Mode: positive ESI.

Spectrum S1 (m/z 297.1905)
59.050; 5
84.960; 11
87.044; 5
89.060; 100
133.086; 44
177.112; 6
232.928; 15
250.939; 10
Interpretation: Ion C13H29O7+, likely [M+H]+ of C13H28O7; structure open. Class: Organooxygen compounds. Eluted at 105 s.
Fragment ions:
  59.050 C3H7O+
  87.044 C4H7O2+
  89.060 C4H9O2+
  133.086 C6H13O3+
  177.112 C8H17O4+
Possible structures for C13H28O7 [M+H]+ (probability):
  OCCCOCCOCCOCCOCCOCCO (14%)
  hexaethylene glycol monomethyl ether, COCCOCCOCCOCCOCCOCCO (12%)
  CC(CO)OCCOCCOCCOCCOCCO (in silico) (8%)
  CC(O)COCCOCCOCCOCCOCCO (7%)
  other (59%)

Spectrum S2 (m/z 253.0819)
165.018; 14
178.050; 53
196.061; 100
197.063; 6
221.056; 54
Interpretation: Ion formula C11H13N2O5+; adduct and structure open. Class: Benzene and substituted derivatives. Eluted at 110 s.
Fragment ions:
  165.018 C8H5O4+ (loss of C3H8N2O)
  178.050 C9H8NO3+ (loss of C2H5NO2)
  196.061 C9H10NO4+ (loss of C2H3NO)
  221.056 C10H9N2O4+ (loss of CH4O)

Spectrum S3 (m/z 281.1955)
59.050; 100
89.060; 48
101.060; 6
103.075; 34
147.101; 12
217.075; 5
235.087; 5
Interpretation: Ion C13H29O6+, likely [M+H]+ of C13H28O6; structure open. Eluted at 121 s.
Fragment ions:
  59.050 C3H7O+
  89.060 C4H9O2+
  101.060 C5H9O2+
  103.075 C5H11O2+
  147.101 C7H15O3+

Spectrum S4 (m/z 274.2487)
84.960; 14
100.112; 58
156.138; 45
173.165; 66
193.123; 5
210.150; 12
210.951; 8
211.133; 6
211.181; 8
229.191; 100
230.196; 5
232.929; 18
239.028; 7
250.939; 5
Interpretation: Ion C14H32N3O2+, likely [M+NH4]+ of C14H28N2O2; structure open. Eluted at 121 s.
Fragment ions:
  100.112 C6H14N+
  156.138 C9H18NO+
  173.165 C9H21N2O+
  211.181 C12H23N2O+ (loss of C2H9NO)
  229.191 C12H25N2O2+ (loss of C2H7N)
Possible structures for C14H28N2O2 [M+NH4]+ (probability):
  N-[6-(propanoylamino)hexyl]pentanamide, CCCCC(=O)NCCCCCCNC(=O)CC (30%)
  CCC(=O)NCCCCCCNC(=O)CC(C)C (in silico) (3%)
  other (67%)

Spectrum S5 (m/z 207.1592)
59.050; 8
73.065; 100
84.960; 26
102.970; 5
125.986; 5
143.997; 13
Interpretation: Ion C10H23O4+, likely [M+H]+ of C10H22O4; structure open. Eluted at 129 s.
Fragment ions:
  59.050 C3H7O+
  73.065 C4H9O+
Possible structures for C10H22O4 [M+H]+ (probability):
  COCC(C)OCC(C)OCC(C)O (48%)
  2-[2-(2-methoxypropoxy)propoxy]propan-1-ol, COC(C)COC(C)COC(C)CO (11%)
  2-[1-(1-methoxypropan-2-yloxy)propan-2-yloxy]propan-1-ol, COCC(C)OCC(C)OC(C)CO (4%)
  1-[1-(2-methoxypropoxy)propan-2-yloxy]propan-2-ol, COC(C)COCC(C)OCC(C)O (4%)
  other (33%)

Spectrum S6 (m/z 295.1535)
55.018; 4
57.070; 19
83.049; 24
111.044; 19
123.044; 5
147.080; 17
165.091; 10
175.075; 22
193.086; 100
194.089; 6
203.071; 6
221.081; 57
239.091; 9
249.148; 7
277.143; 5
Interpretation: Ion formula C16H23O5+; adduct and structure open. Eluted at 156 s.
Fragment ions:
  55.018 C3H3O+
  57.070 C4H9+
  83.049 C5H7O+
  111.044 C6H7O2+
  123.044 C7H7O2+
  147.080 C10H11O+
  165.091 C10H13O2+
  175.075 C11H11O2+
  193.086 C11H13O3+
  221.081 C12H13O4+ (loss of C4H10O)
  239.091 C12H15O5+ (loss of C4H8)
  249.148 C15H21O3+ (loss of CH2O2)
  277.143 C16H21O4+ (loss of H2O)

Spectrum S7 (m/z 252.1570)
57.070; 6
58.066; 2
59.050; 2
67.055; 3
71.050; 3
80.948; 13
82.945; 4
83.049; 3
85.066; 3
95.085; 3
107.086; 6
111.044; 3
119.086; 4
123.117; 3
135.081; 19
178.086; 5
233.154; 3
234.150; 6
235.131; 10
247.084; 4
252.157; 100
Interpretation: Ion formula C12H23NNaO3+; adduct and structure open. Another ion of the same compound would help confirm this. Eluted at 167 s.
Fragment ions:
  57.070 C4H9+
  58.066 C3H8N+
  59.050 C3H7O+
  67.055 C5H7+
  71.050 C4H7O+
  83.049 C5H7O+
  85.066 C5H9O+
  95.085 C7H11+
  107.086 C8H11+
  111.044 C6H7O2+
  119.086 C9H11+
  123.117 C9H15+
  135.081 C9H11O+
  235.131 C12H20NaO3+ (loss of NH3)
  252.157 C12H23NNaO3+ (precursor)

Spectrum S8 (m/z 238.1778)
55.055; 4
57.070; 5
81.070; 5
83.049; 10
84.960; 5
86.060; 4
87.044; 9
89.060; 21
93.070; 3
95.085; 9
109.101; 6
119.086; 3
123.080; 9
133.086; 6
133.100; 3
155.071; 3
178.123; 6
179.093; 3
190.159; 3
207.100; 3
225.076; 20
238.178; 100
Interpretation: Ion formula C12H25NNaO2+; adduct and structure open. Another ion of the same compound would help confirm this. Eluted at 171 s.
Fragment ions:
  55.055 C4H7+
  57.070 C4H9+
  81.070 C6H9+
  83.049 C5H7O+
  86.060 C4H8NO+
  87.044 C4H7O2+
  93.070 C7H9+
  95.085 C7H11+
  109.101 C8H13+
  119.086 C9H11+
  123.080 C8H11O+
  238.178 C12H25NNaO2+ (precursor)

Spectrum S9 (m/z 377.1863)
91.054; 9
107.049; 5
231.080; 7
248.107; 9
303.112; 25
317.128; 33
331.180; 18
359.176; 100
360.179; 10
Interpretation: Ion C23H25N2O3+, likely [M+H]+ of C23H24N2O3; structure open. Eluted at 174 s.
Fragment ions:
  91.054 C7H7+
  107.049 C7H7O+
  231.080 C17H11O+
  248.107 C17H14NO+
  303.112 C19H15N2O2+ (loss of C4H10O)
  317.128 C20H17N2O2+ (loss of C3H8O)
  331.180 C22H23N2O+ (loss of CH2O2)
  359.176 C23H23N2O2+ (loss of H2O)

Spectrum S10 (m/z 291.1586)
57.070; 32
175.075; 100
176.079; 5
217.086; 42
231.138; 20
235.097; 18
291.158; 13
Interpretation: Ion C17H23O4+, likely [M+H]+ of C17H22O4; structure open. Eluted at 176 s.
Fragment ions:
  57.070 C4H9+
  175.075 C11H11O2+
  217.086 C13H13O3+ (loss of C4H10O)
  231.138 C15H19O2+ (loss of C2H4O2)
  235.097 C13H15O4+ (loss of C4H8)
  291.158 C17H23O4+ (precursor)

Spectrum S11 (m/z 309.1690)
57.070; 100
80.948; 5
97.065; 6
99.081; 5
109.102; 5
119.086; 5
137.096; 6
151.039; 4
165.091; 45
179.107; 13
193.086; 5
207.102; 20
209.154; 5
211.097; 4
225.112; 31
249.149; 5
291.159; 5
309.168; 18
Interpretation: Ion formula probably C17H25O5+. Possibly formed in the source. Eluted at 187 s.
Fragment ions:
  57.070 C4H9+
  97.065 C6H9O+
  99.081 C6H11O+
  109.102 C8H13+
  119.086 C9H11+
  137.096 C9H13O+
  151.039 C8H7O3+
  165.091 C10H13O2+
  179.107 C11H15O2+
  193.086 C11H13O3+
  207.102 C12H15O3+
  209.154 C13H21O2+
  211.097 C11H15O4+ (loss of C6H10O)
  225.112 C12H17O4+ (loss of C5H8O)
  249.149 C15H21O3+ (loss of C2H4O2)
  291.159 C17H23O4+ (loss of H2O)
  309.168 C17H25O5+ (precursor)

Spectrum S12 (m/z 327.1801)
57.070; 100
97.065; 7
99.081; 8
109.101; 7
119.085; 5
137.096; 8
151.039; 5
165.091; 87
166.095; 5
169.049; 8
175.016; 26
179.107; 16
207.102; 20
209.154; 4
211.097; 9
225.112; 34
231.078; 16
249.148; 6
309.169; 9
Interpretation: Ion C17H27O6+, likely [M+H]+ of C17H26O6; structure open. Eluted at 187 s.
Fragment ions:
  57.070 C4H9+
  97.065 C6H9O+
  99.081 C6H11O+
  109.101 C8H13+
  119.085 C9H11+
  137.096 C9H13O+
  151.039 C8H7O3+
  165.091 C10H13O2+
  169.049 C8H9O4+
  179.107 C11H15O2+
  207.102 C12H15O3+
  209.154 C13H21O2+
  211.097 C11H15O4+
  225.112 C12H17O4+
  249.148 C15H21O3+ (loss of C2H6O3)
  309.169 C17H25O5+ (loss of H2O)
Possible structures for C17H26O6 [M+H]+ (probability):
  CC(=O)OC1C=C(CO)C(=O)C(OC(=O)CC(C)C)C1C(C)C (8%)
  CCC(C)C(=O)OC1C=C(CO)C(=O)C(OC(C)=O)C1C(C)C (5%)
  other (87%)

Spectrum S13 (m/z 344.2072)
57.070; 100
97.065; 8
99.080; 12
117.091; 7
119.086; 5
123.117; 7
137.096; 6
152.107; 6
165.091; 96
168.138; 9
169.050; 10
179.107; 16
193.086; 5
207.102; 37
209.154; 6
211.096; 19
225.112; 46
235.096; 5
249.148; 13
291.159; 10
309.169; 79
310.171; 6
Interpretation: Ion C17H30NO6+, likely [M+NH4]+ of C17H26O6; structure open. Eluted at 188 s.
Fragment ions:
  57.070 C4H9+
  97.065 C6H9O+
  99.080 C6H11O+
  117.091 C6H13O2+
  119.086 C9H11+
  123.117 C9H15+
  137.096 C9H13O+
  152.107 C9H14NO+
  165.091 C10H13O2+
  168.138 C10H18NO+
  169.050 C8H9O4+
  179.107 C11H15O2+
  209.154 C13H21O2+
  211.096 C11H15O4+
  225.112 C12H17O4+
  249.148 C15H21O3+ (loss of C2H9NO3)
  291.159 C17H23O4+ (loss of 2 H2O + NH3)
  309.169 C17H25O5+ (loss of H2O + NH3)

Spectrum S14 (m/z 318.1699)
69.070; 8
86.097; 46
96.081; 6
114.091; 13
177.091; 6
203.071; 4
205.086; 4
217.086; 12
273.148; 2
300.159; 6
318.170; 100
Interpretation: Ion formula C18H24NO4+; adduct and structure open. Eluted at 190 s.
Fragment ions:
  69.070 C5H9+
  86.097 C5H12N+
  96.081 C6H10N+
  114.091 C6H12NO+
  177.091 C11H13O2+
  203.071 C12H11O3+
  205.086 C12H13O3+
  217.086 C13H13O3+
  273.148 C17H21O3+ (loss of CH3NO)
  300.159 C18H22NO3+ (loss of H2O)
  318.170 C18H24NO4+ (precursor)

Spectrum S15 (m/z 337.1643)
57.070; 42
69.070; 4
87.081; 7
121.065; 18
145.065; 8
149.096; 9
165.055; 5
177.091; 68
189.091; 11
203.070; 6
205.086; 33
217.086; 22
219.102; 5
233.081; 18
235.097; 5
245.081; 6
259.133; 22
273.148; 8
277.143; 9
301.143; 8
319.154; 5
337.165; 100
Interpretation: Ion C18H25O6+, likely [M+H]+ of C18H24O6; structure open. Eluted at 192 s.
Fragment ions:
  57.070 C4H9+
  69.070 C5H9+
  87.081 C5H11O+
  121.065 C8H9O+
  145.065 C10H9O+
  149.096 C10H13O+
  165.055 C9H9O3+
  177.091 C11H13O2+
  189.091 C12H13O2+
  203.070 C12H11O3+
  205.086 C12H13O3+
  217.086 C13H13O3+
  219.102 C13H15O3+
  233.081 C13H13O4+
  235.097 C13H15O4+
  259.133 C16H19O3+ (loss of C2H6O3)
  273.148 C17H21O3+ (loss of CH2O2 + H2O)
  277.143 C16H21O4+ (loss of C2H4O2)
  301.143 C18H21O4+ (loss of 2 H2O)
  319.154 C18H23O5+ (loss of H2O)
  337.165 C18H25O6+ (precursor)

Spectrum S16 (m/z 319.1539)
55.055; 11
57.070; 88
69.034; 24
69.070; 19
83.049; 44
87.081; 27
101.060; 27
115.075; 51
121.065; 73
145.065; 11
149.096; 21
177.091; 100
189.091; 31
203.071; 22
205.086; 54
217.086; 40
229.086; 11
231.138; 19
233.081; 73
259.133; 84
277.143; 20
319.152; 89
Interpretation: Unassigned. Eluted at 194 s.

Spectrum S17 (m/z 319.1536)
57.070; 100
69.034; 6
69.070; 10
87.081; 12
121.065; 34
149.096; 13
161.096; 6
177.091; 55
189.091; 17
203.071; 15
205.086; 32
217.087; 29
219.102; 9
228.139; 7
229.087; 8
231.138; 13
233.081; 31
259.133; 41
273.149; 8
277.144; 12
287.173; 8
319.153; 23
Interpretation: Ion formula C18H23O5+; adduct and structure open. Eluted at 206 s.
Fragment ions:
  57.070 C4H9+
  69.034 C4H5O+
  69.070 C5H9+
  87.081 C5H11O+
  121.065 C8H9O+
  149.096 C10H13O+
  161.096 C11H13O+
  177.091 C11H13O2+
  189.091 C12H13O2+
  203.071 C12H11O3+
  205.086 C12H13O3+
  217.087 C13H13O3+
  219.102 C13H15O3+
  229.087 C14H13O3+ (loss of C4H10O2)
  231.138 C15H19O2+ (loss of C3H4O3)
  233.081 C13H13O4+ (loss of C5H10O)
  259.133 C16H19O3+ (loss of C2H4O2)
  273.149 C17H21O3+ (loss of CH2O2)
  277.144 C16H21O4+ (loss of C2H2O)
  319.153 C18H23O5+ (precursor)

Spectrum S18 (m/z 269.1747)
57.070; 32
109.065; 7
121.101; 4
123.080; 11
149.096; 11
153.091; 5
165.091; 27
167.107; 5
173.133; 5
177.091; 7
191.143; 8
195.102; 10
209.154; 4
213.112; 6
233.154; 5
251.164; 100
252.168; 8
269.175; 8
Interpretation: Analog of 2-((1S)-1-Hydroxypentyl)-4-methoxy-2,3-dihydropyran-6-one (CCCCC(O)C1CC(OC)=CC(=O)O1); mass difference +54.0470, +C4H6. 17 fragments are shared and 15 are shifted. Likely C15H24O4, observed as [M+H]+. The scaffold is a hypothesis. Eluted at 210 s.
Fragment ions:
  57.070 C4H9+
  109.065 C7H9O+
  121.101 C9H13+
  123.080 C8H11O+
  149.096 C10H13O+
  165.091 C10H13O2+
  167.107 C10H15O2+
  173.133 C13H17+ (loss of C2H8O4)
  191.143 C13H19O+ (loss of C2H6O3)
  195.102 C11H15O3+ (loss of C4H10O)
  209.154 C13H21O2+ (loss of C2H4O2)
  233.154 C15H21O2+ (loss of 2 H2O)
  251.164 C15H23O3+ (loss of H2O)
  269.175 C15H25O4+ (precursor)

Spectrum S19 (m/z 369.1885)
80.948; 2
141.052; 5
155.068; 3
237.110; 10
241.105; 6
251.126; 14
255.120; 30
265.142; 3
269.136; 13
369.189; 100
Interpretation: Ion C17H30NaO7+, likely [M+Na]+ of C17H30O7; structure open. Eluted at 214 s.
Fragment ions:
  141.052 C5H10NaO3+
  155.068 C6H12NaO3+
  237.110 C11H18NaO4+
  241.105 C10H18NaO5+
  251.126 C12H20NaO4+
  255.120 C11H20NaO5+
  265.142 C13H22NaO4+
  269.136 C12H22NaO5+
  369.189 C17H30NaO7+ (precursor)

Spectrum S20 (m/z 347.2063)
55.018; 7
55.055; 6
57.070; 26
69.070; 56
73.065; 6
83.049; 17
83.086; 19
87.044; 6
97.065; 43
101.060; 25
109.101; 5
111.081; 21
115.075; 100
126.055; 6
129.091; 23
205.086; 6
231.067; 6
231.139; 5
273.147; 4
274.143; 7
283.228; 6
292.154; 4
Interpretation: Ion C17H31O7+, likely [M+H]+ of C17H30O7; structure open. Eluted at 215 s.
Fragment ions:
  55.018 C3H3O+
  55.055 C4H7+
  57.070 C4H9+
  69.070 C5H9+
  73.065 C4H9O+
  83.049 C5H7O+
  83.086 C6H11+
  87.044 C4H7O2+
  97.065 C6H9O+
  101.060 C5H9O2+
  109.101 C8H13+
  111.081 C7H11O+
  115.075 C6H11O2+
  129.091 C7H13O2+
  231.139 C15H19O2+

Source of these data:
Source given for the study: environmental samples
MS platform: Q Exactive
Preparation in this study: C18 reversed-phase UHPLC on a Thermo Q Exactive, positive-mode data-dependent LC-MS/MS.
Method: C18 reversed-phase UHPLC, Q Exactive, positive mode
Data set: EMP 500 Metabolomics
Repository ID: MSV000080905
